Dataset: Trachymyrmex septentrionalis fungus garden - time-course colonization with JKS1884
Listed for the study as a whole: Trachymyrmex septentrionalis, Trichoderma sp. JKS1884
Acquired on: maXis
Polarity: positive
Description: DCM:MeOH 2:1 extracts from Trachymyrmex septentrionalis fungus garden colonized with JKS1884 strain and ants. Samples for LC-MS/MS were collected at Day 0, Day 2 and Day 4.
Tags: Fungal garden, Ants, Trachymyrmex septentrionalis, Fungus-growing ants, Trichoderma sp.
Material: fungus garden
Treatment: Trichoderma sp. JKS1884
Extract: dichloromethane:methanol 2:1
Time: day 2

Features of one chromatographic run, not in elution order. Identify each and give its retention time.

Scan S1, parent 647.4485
strong (>30%): 247.1309 [C13H20NaO3+]
medium (5-30%): 206.1289 248.1342 317.2082 318.2142 335.2181 336.2228
weak (<5%): 121.0298 135.0811 189.1271 205.1199 207.1007 207.1324 217.1203 219.1368 [C12H20NaO2+] 235.1315 246.1239 249.1373 259.2028 264.1339
Assignment: Ion formula C36H64NaO8+; adduct and structure open. Retention time: 6.2 min.

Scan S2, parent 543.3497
strong (>30%): 186.0896 199.1815 [C11H23N2O+]
medium (5-30%): 115.0575 132.1060 141.0719 171.1161 200.1854 203.1396 [C9H19N2O3+] 225.1954 227.1765 [C12H23N2O2+] 228.1356 [C10H18N3O3+] 271.1772 [C12H23N4O3+] 284.1905 299.1706 317.1808 [C8H25N6O7+] 341.2166 [C11H29N6O6+] 412.2513 430.2643
weak (<5%): 116.0760 158.1167 197.1319 201.1261 253.1907 272.1824 285.2066 300.1784 384.2694 543.3518 [C25H47N6O7+ precursor]
Assignment: C25H47N6O7+; most likely C25H46N6O7 as [M+H]+. No structure assigned. Retention time: 3.1 min.

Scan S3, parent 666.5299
strong (>30%): 335.2577 [C21H35O3+] 337.2738 [C21H37O3+]
medium (5-30%): 95.0890 105.0778 107.0923 109.1079 121.1077 123.1202 131.0878 133.1024 [C10H13+] 135.1204 139.1169 147.1178 [C11H15+] 161.1352 163.1560 167.1415 175.1523 233.2240 243.2086 261.2224 [C18H29O+] 300.3205 336.2641 338.2730 [C20H36NO3+] 491.3699 531.3932 540.0040 597.4780 [C35H65O7+ (loss of C4H7N)] 622.0318
Assignment: Ion formula C39H72NO7+; adduct and structure open. Retention time: 8.9 min.

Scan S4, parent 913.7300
strong (>30%): 191.1810 [C14H23+] 203.1812 [C15H23+] 249.1860 [C16H25O2+] 411.3607 439.3566 [C30H47O2+]
medium (5-30%): 163.1492 [C12H19+] 177.1657 [C13H21+] 189.1643 [C14H21+] 192.1842 204.1847 205.1966 [C15H25+] 206.1970 207.1745 [C14H23O+] 217.1972 [C16H25+] 221.1896 [C15H25O+] 231.2112 [C17H27+] 247.1715 [C16H23O2+] 250.1897 393.3503 412.3664 413.3683 440.3588
weak (<5%): 121.1061 135.1213 235.1690 [C15H23O2+] 275.2015 [C18H27O2+] 315.2639 441.3622
Assignment: Ion formula C60H97O6+; adduct and structure open. Retention time: 7.2 min.

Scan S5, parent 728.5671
strong (>30%): 276.2682 [C19H34N+]
medium (5-30%): 247.2436 [C18H31+] 259.2420 [C19H31+] 260.2487 272.2591 [C16H34NO2+] 277.2690 294.2776 339.2892 [C21H39O3+] 368.3167 [C22H42NO3+] 530.4927 548.5054 [C35H66NO3+]
weak (<5%): 108.0847 109.1064 121.1049 125.1360 133.1067 135.1231 219.2119 [C16H27+] 254.2521 264.2645 278.2729 338.3033 350.3047 369.3174 531.4952 532.5014 549.4949 589.5511
Assignment: [M+H]+ of HexCer 35:2;O3, C41H77NO9. Retention time: 8.8 min.

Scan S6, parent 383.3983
strong (>30%): 340.3573 [C22H46NO+ (loss of C2H5N)] 383.4006 [C24H51N2O+ precursor]
medium (5-30%): 282.3152 [C19H40N+] 284.3310 [C19H42N+ (loss of C5H9NO)] 300.3245 322.3370 338.3782 [C23H48N+ (loss of CH3NO)] 339.3766 [C22H47N2+ (loss of C2H4O)] 341.3595 341.3977 381.3840
weak (<5%): 142.1371 149.1315 229.2405 240.2330 254.2926 268.1051 268.2648 270.2717 293.3011 297.3279 322.2927 326.3355 326.3703 342.3580 342.3970 368.3865
Assignment: Ion formula C24H51N2O+; adduct and structure open. Retention time: 9.5 min.

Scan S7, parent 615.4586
strong (>30%): 319.2239 [C18H32NaO3+]
medium (5-30%): 301.2127 320.2255
weak (<5%): 302.2205 317.2099 321.2327 322.2674 335.1892
Assignment: Ion formula C36H64NaO6+; adduct and structure open. Class: Fatty Acyls. Retention time: 6.1 min.
